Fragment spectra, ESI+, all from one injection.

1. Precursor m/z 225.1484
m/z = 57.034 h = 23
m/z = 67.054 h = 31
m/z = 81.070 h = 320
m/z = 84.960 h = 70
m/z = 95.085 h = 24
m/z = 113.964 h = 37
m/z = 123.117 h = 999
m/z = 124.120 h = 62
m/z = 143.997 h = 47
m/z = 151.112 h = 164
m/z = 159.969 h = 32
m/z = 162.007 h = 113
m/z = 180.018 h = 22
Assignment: Composition C13H21O3+; not identified further. RT = 253 s.
Peaks: 81.070 C6H9+; 123.117 C9H15+; 151.112 C10H15O+ loss of C3H6O2

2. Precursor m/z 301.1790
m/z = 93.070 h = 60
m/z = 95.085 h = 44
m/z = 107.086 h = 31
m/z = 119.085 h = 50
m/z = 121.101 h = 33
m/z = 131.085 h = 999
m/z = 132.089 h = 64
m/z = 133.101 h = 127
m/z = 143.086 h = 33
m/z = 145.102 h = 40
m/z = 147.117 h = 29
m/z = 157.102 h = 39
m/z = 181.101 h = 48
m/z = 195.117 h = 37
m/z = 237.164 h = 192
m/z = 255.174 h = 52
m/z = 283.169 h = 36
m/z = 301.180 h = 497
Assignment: Tentative composition C19H25O3+. Possibly formed in the source. RT = 226 s.
Peaks: 93.070 C7H9+; 95.085 C7H11+; 119.085 C9H11+; 131.085 C10H11+; 133.101 C10H13+; 181.101 C14H13+; 237.164 C18H21+ loss of CH2O2 + H2O; 255.174 C18H23O+ loss of CH2O2; 301.180 precursor

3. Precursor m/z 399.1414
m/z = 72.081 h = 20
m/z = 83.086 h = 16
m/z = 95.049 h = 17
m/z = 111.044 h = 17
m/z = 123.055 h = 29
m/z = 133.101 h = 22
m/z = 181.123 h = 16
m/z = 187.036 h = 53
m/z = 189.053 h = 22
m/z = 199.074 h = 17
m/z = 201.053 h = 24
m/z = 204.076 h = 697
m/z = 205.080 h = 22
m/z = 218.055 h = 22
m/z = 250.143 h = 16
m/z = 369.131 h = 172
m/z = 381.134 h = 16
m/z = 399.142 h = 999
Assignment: Ion C20H24NaO7+, likely [M+Na]+ of C20H24O7; structure open. RT = 210 s.
Possible structures for C20H24O7 [M+Na]+ (probability): 0.21 COc1cc(C(=O)C(CO)Oc2ccc(CCCO)cc2OC)ccc1O (in silico); 0.79 none of these
Peaks: 187.036 C9H8NaO3+; 204.076 C10H13NaO3+•; 369.131 C19H22NaO6+ loss of CH2O; 399.142 precursor

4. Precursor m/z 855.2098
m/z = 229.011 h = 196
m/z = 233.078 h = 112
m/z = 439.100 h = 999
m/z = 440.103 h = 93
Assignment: Composition C42H40NaO18+; not identified further. RT = 234 s.
Peaks: 229.011 C10H6NaO5+; 233.078 C11H14NaO4+; 439.100 C21H20NaO9+

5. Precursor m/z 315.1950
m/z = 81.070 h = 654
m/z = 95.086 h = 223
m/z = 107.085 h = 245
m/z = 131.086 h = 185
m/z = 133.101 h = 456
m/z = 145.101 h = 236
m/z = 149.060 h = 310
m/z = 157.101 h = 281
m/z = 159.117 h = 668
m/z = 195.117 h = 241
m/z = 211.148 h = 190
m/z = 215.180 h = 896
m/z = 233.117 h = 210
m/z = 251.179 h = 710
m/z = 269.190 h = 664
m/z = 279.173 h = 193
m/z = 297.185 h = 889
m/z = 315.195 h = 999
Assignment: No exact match. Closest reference: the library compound, CC1(C(=O)O)CCCC2(C)C1CCC13CC(CCC21)C1(CO)OC31 ([M+H-H2O]+ 317.2111), shifted by -2.0157 (-H2). That gives C20H27O3+. The formula is firmer than the structure. RT = 222 s.
Peaks: 81.070 C6H9+; 95.086 C7H11+; 107.085 C8H11+; 131.086 C10H11+; 133.101 C10H13+; 145.101 C11H13+; 157.101 C12H13+; 159.117 C12H15+; 195.117 C15H15+; 211.148 C16H19+; 215.180 C16H23+; 251.179 C19H23+ loss of CH2O2 + H2O; 269.190 C19H25O+ loss of CH2O2; 279.173 C20H23O+ loss of 2 H2O; 297.185 C20H25O2+ loss of H2O; 315.195 precursor

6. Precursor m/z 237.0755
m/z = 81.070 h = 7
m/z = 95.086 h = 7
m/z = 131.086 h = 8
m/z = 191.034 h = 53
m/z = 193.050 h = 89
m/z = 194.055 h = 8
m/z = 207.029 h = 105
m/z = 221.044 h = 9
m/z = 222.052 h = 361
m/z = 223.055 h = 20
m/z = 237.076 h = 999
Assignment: Ion C12H13O5+, likely [M+H]+ of C12H12O5; structure open. Class: Coumarins and derivatives. RT = 243 s.
Possible structures for C12H12O5 [M+H]+ (probability): 0.15 5,6,7-Trimethoxycoumarin, COc1cc2oc(=O)ccc2c(OC)c1OC; 0.85 none of these
Peaks: 191.034 C10H7O4+ loss of C2H6O; 193.050 C10H9O4+ loss of C2H4O; 207.029 C10H7O5+ loss of C2H6; 222.052 C11H10O5+•; 237.076 precursor

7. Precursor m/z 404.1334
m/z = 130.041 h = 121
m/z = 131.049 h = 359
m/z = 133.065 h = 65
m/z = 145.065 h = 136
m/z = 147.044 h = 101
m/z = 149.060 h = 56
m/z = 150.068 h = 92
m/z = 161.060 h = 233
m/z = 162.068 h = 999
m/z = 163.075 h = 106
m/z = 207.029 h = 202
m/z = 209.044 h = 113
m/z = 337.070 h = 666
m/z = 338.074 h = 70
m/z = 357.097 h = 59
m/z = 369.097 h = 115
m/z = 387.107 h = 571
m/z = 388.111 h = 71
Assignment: [M+NH4]+ of C20H18O8: Cleomiscosin A, COc1cc(C2Oc3c(OC)cc4ccc(=O)oc4c3OC2CO)ccc1O, or an isomer much like it. RT = 235 s.
Possible structures for C20H18O8 [M+NH4]+ (probability): 0.37 Cleomiscosin A, COc1cc(C2Oc3c(OC)cc4ccc(=O)oc4c3OC2CO)ccc1O; 0.19 Cleomiscosin B, COc1cc(C2Oc3c(c(OC)cc4ccc(=O)oc34)OC2CO)ccc1O; 0.05 COc1ccc(C2Oc3c(OC)cc4ccc(=O)oc4c3OC2CO)cc1O; 0.39 none of these
Peaks: 130.041 C9H6O+•; 131.049 C9H7O+; 133.065 C9H9O+; 145.065 C10H9O+; 147.044 C9H7O2+; 149.060 C9H9O2+; 161.060 C10H9O2+; 162.068 C10H10O2+•; 163.075 C10H11O2+; 207.029 C10H7O5+; 209.044 C10H9O5+; 337.070 C19H13O6+ loss of CH9NO2; 357.097 C19H17O7+ loss of CH5NO; 369.097 C20H17O7+ loss of H2O + NH3; 387.107 C20H19O8+ loss of NH3

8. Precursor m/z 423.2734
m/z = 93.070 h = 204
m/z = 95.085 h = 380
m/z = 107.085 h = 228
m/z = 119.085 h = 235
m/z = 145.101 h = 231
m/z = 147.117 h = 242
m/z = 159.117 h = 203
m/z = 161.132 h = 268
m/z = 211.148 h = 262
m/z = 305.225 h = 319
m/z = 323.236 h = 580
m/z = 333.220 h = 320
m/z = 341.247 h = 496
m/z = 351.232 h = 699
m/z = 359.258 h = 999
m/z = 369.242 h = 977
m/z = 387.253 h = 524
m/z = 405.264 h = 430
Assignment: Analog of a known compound (CC(CCC(=O)O)C1CCC2C3C(=O)C(O)C4CC(O)CCC4(C)C3CCC12C); mass difference +15.9949, +O. Formula C24H38O6, [M+H]+. The formula is firmer than the structure. RT = 219 s.
Peaks: 93.070 C7H9+; 95.085 C7H11+; 107.085 C8H11+; 119.085 C9H11+; 145.101 C11H13+; 147.117 C11H15+; 159.117 C12H15+; 161.132 C12H17+; 211.148 C16H19+; 323.236 C23H31O+; 333.220 C24H29O+ loss of H10O5; 341.247 C23H33O2+ loss of CH6O4; 351.232 C24H31O2+ loss of H8O4; 359.258 C23H35O3+ loss of CH2O2 + H2O; 369.242 C24H33O3+ loss of 3 H2O; 387.253 C24H35O4+ loss of 2 H2O; 405.264 C24H37O5+ loss of H2O

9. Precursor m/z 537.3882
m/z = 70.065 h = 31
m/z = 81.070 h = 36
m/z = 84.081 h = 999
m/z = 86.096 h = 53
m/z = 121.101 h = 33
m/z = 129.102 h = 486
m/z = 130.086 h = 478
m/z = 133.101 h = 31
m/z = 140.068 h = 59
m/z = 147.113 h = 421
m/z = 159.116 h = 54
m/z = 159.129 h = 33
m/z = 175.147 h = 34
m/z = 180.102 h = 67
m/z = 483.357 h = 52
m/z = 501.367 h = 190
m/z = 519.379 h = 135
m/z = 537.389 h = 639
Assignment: Ion C30H53N2O6+, likely [M+H]+ of C30H52N2O6; structure open. Class: Steroids and steroid derivatives. RT = 223 s.
Possible structures for C30H52N2O6 [M+H]+ (probability): 0.07 Lys-bMCA, CC(CCC(=O)NC(CCCCN)C(=O)O)C1CCC2C3C(O)C(O)C4CC(O)CCC4(C)C3CCC12C (in silico); 0.05 Lys-CA, CC(CCC(=O)NC(CCCCN)C(=O)O)C1CCC2C3C(O)CC4CC(O)CCC4(C)C3CC(O)C12C; 0.88 none of these
Peaks: 84.081 C5H10N+; 86.096 C5H12N+; 129.102 C6H13N2O+; 130.086 C6H12NO2+; 147.113 C6H15N2O2+; 159.116 C12H15+; 180.102 C10H14NO2+; 483.357 C30H47N2O3+ loss of 3 H2O; 501.367 C30H49N2O4+ loss of 2 H2O; 519.379 C30H51N2O5+ loss of H2O; 537.389 precursor

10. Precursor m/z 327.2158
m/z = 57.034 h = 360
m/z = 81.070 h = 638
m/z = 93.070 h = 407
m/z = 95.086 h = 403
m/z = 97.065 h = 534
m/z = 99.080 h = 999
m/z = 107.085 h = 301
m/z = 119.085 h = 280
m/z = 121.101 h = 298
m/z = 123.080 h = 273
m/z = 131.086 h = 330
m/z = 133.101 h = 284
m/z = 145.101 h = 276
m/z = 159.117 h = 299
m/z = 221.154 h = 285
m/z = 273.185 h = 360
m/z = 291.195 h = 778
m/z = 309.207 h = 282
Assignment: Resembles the [M+H-H2O]+ spectrum of FA 18:2;O3 (m/z 311.2217); the precursor differs by +O. Ion formula C18H31O5+. Most simply an extra oxygen (hydroxylated or oxidized form), position undetermined. The scaffold is a hypothesis. RT = 209 s.
Peaks: 81.070 C6H9+; 93.070 C7H9+; 95.086 C7H11+; 97.065 C6H9O+; 99.080 C6H11O+; 107.085 C8H11+; 119.085 C9H11+; 121.101 C9H13+; 123.080 C8H11O+; 131.086 C10H11+; 133.101 C10H13+; 145.101 C11H13+; 159.117 C12H15+; 273.185 C18H25O2+ loss of 3 H2O; 291.195 C18H27O3+ loss of 2 H2O; 309.207 C18H29O4+ loss of H2O

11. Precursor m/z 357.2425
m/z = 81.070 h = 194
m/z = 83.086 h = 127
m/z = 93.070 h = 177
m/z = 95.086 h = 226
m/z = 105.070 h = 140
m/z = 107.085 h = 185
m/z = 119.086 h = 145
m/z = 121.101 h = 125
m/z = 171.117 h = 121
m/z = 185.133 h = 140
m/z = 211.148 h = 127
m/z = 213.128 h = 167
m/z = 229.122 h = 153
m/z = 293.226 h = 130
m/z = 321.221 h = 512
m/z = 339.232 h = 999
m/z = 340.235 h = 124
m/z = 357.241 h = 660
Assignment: Composition C23H33O3+; not identified further. Class: Steroids and steroid derivatives. RT = 256 s.
Peaks: 81.070 C6H9+; 83.086 C6H11+; 93.070 C7H9+; 95.086 C7H11+; 105.070 C8H9+; 107.085 C8H11+; 119.086 C9H11+; 121.101 C9H13+; 171.117 C13H15+; 185.133 C14H17+; 211.148 C16H19+; 213.128 C15H17O+; 229.122 C15H17O2+; 293.226 C22H29+ loss of CH2O2 + H2O; 321.221 C23H29O+ loss of 2 H2O; 339.232 C23H31O2+ loss of H2O; 357.241 precursor

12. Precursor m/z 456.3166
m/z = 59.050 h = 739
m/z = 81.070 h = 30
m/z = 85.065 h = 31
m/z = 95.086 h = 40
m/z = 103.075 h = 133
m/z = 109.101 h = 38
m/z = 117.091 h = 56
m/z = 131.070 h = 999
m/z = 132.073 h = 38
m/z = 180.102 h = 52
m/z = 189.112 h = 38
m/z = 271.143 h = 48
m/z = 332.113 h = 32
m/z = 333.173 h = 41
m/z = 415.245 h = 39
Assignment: Ion C21H46NO9+, likely [M+NH4]+ of C21H42O9; structure open. RT = 258 s.
Possible structures for C21H42O9 [M+NH4]+ (probability): 0.12 CC(O)COC(C)COC(C)COC(C)COC(C)COC(C)COC(C)C(=O)O (in silico); 0.88 none of these
Peaks: 59.050 C3H7O+; 95.086 C7H11+; 103.075 C5H11O2+; 117.091 C6H13O2+; 131.070 C6H11O3+; 180.102 C10H14NO2+

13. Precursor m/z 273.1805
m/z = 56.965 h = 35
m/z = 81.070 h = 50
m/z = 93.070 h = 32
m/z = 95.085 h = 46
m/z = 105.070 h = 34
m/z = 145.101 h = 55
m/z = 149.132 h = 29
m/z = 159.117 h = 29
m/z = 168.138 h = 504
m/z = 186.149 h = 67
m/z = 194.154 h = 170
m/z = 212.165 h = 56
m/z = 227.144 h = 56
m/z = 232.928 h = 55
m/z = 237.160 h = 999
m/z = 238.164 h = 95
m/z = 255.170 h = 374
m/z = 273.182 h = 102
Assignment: Composition C13H25N2O4+; not identified further. Class: Fatty Acyls. RT = 209 s.
Peaks: 81.070 C6H9+; 95.085 C7H11+; 145.101 C11H13+; 168.138 C10H18NO+; 186.149 C10H20NO2+ loss of C3H5NO2; 194.154 C12H20NO+ loss of CH5NO3; 212.165 C12H22NO2+ loss of CH3NO2; 237.160 C13H21N2O2+ loss of 2 H2O; 255.170 C13H23N2O3+ loss of H2O; 273.182 precursor

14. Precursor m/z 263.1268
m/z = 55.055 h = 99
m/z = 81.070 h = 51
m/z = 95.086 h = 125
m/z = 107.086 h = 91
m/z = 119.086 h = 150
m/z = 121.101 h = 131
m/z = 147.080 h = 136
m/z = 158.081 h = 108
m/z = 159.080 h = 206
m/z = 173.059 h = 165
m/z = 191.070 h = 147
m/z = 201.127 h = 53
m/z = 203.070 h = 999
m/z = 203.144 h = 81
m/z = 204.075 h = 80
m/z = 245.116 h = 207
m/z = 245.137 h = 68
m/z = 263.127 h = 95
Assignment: Tentative composition C15H19O4+. RT = 220 s.
Peaks: 55.055 C4H7+; 81.070 C6H9+; 95.086 C7H11+; 107.086 C8H11+; 119.086 C9H11+; 121.101 C9H13+; 147.080 C10H11O+; 159.080 C11H11O+; 173.059 C11H9O2+ loss of C4H10O2; 191.070 C11H11O3+ loss of C4H8O; 201.127 C14H17O+ loss of CH2O3; 203.070 C12H11O3+ loss of C3H8O; 263.127 precursor

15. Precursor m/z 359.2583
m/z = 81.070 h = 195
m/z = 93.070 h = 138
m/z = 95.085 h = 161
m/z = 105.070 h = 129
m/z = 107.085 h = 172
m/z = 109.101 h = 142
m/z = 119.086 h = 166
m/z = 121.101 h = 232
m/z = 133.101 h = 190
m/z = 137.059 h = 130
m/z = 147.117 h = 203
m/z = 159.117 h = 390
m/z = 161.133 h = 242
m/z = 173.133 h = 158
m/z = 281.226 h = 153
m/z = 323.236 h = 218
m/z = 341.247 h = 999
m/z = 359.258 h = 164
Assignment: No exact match. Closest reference: Deoxycholic acid, CC(CCC(=O)O)C1CCC2C3CCC4CC(O)CCC4(C)C3CC(O)C12C ([M+H-H2O]+ 375.2894), shifted by -16.0313 (-CH4). That gives C23H35O3+. The formula is firmer than the structure. RT = 249 s.
Peaks: 81.070 C6H9+; 93.070 C7H9+; 95.085 C7H11+; 105.070 C8H9+; 107.085 C8H11+; 109.101 C8H13+; 119.086 C9H11+; 121.101 C9H13+; 133.101 C10H13+; 147.117 C11H15+; 159.117 C12H15+; 161.133 C12H17+; 173.133 C13H17+; 323.236 C23H31O+ loss of 2 H2O; 341.247 C23H33O2+ loss of H2O; 359.258 precursor

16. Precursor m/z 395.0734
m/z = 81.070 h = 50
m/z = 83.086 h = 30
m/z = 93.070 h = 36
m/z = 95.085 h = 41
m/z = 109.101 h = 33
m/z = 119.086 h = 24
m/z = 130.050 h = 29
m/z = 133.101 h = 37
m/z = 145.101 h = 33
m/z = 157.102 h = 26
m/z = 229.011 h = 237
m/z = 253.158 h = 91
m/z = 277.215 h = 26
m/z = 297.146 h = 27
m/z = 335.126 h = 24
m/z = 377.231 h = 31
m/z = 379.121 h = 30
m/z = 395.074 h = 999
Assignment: Composition C19H16NaO8+; not identified further. RT = 216 s.
Peaks: 81.070 C6H9+; 93.070 C7H9+; 95.085 C7H11+; 119.086 C9H11+; 145.101 C11H13+; 157.102 C12H13+; 229.011 C10H6NaO5+; 395.074 precursor

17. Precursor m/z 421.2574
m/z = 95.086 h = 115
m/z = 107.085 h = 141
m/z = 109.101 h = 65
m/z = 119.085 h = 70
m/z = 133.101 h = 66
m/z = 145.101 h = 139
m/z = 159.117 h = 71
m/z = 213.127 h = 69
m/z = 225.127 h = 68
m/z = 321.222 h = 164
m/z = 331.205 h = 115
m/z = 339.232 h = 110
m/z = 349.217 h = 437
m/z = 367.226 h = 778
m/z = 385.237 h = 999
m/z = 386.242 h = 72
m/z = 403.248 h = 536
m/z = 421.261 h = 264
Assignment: Ion C24H37O6+, likely [M+H]+ of C24H36O6; structure open. Class: Steroids and steroid derivatives. RT = 227 s.
Peaks: 95.086 C7H11+; 107.085 C8H11+; 109.101 C8H13+; 119.085 C9H11+; 133.101 C10H13+; 145.101 C11H13+; 159.117 C12H15+; 213.127 C15H17O+; 225.127 C16H17O+; 321.222 C23H29O+; 331.205 C24H27O+ loss of H10O5; 339.232 C23H31O2+ loss of CH6O4; 349.217 C24H29O2+ loss of H8O4; 367.226 C24H31O3+ loss of 3 H2O; 385.237 C24H33O4+ loss of 2 H2O; 403.248 C24H35O5+ loss of H2O; 421.261 precursor

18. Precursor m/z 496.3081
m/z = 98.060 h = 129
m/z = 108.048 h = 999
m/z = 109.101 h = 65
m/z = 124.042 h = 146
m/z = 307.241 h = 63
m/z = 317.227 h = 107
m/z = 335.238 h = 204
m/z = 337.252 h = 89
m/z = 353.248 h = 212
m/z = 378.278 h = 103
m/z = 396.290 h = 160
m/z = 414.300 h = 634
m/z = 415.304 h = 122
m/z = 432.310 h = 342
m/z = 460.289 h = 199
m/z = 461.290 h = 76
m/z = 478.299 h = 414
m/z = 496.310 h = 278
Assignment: Composition C27H46NO5S+; not identified further. Class: Steroids and steroid derivatives. RT = 245 s.
Peaks: 98.060 C5H8NO+; 108.048 C3H10NOS+; 109.101 C8H13+; 124.042 C3H10NO2S+; 317.227 C24H29+; 335.238 C24H31O+; 337.252 C24H33O+; 353.248 C24H33O2+; 378.278 C26H36NO+; 396.290 C26H38NO2+; 414.300 C26H40NO3+ loss of CH6O2S; 432.310 C26H42NO4+ loss of CH4OS; 460.289 C27H42NO3S+ loss of 2 H2O; 478.299 C27H44NO4S+ loss of H2O; 496.310 precursor

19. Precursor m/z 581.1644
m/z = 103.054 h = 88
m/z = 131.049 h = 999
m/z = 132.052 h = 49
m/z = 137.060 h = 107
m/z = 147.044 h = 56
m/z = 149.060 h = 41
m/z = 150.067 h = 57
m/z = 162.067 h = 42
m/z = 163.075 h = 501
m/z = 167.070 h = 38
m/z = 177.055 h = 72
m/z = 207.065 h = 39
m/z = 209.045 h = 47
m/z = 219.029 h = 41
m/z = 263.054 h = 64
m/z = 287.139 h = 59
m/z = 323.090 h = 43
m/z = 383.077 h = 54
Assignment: Ion C30H29O12+, likely [M+H]+ of C30H28O12; structure open. RT = 261 s.
Peaks: 103.054 C8H7+; 131.049 C9H7O+; 137.060 C8H9O2+; 147.044 C9H7O2+; 149.060 C9H9O2+; 163.075 C10H11O2+; 177.055 C10H9O3+; 209.045 C10H9O5+; 219.029 C11H7O5+; 263.054 C13H11O6+; 323.090 C19H15O5+; 383.077 C20H15O8+

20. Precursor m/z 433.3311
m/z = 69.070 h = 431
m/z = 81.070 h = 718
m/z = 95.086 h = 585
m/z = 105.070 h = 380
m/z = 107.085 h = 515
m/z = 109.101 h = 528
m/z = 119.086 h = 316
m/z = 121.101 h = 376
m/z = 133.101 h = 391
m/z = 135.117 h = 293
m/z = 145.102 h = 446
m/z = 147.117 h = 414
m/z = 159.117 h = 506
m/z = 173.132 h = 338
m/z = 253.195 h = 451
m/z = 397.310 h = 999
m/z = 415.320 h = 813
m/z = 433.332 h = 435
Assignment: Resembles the [M+H-H2O]+ spectrum of Deoxycholic acid (CC(CCC(=O)O)C1CCC2C3CCC4CC(O)CCC4(C)C3CC(O)C12C, m/z 375.2894); the precursor differs by +C3H6O. Ion formula C27H45O4+. The link is tentative. RT = 249 s.
Peaks: 69.070 C5H9+; 81.070 C6H9+; 95.086 C7H11+; 105.070 C8H9+; 107.085 C8H11+; 109.101 C8H13+; 119.086 C9H11+; 121.101 C9H13+; 133.101 C10H13+; 135.117 C10H15+; 145.102 C11H13+; 147.117 C11H15+; 159.117 C12H15+; 173.132 C13H17+; 397.310 C27H41O2+ loss of 2 H2O; 415.320 C27H43O3+ loss of H2O; 433.332 precursor

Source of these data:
Source: Mus musculus
Instrument: Q Exactive
Preparation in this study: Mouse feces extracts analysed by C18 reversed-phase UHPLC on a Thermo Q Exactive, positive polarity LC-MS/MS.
Sample: material: feces; medium: high-fat diet; genotype: wild type
Study: SEED - Fpr1
Accession: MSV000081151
